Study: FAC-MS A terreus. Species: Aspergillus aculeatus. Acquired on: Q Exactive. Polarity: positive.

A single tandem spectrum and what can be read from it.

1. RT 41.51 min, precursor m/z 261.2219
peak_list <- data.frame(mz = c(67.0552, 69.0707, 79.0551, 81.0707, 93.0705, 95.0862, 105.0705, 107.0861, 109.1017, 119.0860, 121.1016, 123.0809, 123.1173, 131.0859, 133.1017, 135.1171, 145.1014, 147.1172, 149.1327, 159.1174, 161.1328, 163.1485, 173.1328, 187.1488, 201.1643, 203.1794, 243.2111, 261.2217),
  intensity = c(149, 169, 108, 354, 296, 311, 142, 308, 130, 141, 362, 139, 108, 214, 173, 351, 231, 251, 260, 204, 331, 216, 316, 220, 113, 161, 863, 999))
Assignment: [M+H-H2O]+ of FA 18:3, C18H30O2; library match, given at the level the spectrum supports. Compound class: fatty acid.
Assigned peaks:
  m/z 67.0552 C5H7+ (loss of C13H22O)
  m/z 69.0707 C5H9+ (loss of C13H20O)
  m/z 79.0551 C6H7+ (loss of C12H22O)
  m/z 81.0707 C6H9+ (loss of C12H20O)
  m/z 93.0705 C7H9+ (loss of C11H20O)
  m/z 95.0862 C7H11+ (loss of C11H18O)
  m/z 105.0705 C8H9+ (loss of C10H20O)
  m/z 107.0861 C8H11+ (loss of C10H18O)
  m/z 109.1017 C8H13+ (loss of C10H16O)
  m/z 119.0860 C9H11+ (loss of C9H18O)
  m/z 121.1016 C9H13+ (loss of C9H16O)
  m/z 123.0809 C8H11O+ (loss of C10H18)
  m/z 123.1173 C9H15+ (loss of C9H14O)
  m/z 131.0859 C10H11+ (loss of C8H18O)
  m/z 133.1017 C10H13+ (loss of C8H16O)
  m/z 145.1014 C11H13+ (loss of C7H16O)
  m/z 147.1172 C11H15+ (loss of C7H14O)
  m/z 159.1174 C12H15+ (loss of C6H14O)
  m/z 161.1328 C12H17+ (loss of C6H12O)
  m/z 163.1485 C12H19+ (loss of C6H10O)
  m/z 173.1328 C13H17+ (loss of C5H12O)
  m/z 187.1488 C14H19+ (loss of C4H10O)
  m/z 201.1643 C15H21+ (loss of C3H8O)
  m/z 203.1794 C15H23+ (loss of C3H6O)
  m/z 243.2111 C18H27+ (loss of H2O)
  m/z 261.2217 C18H29O+ precursor
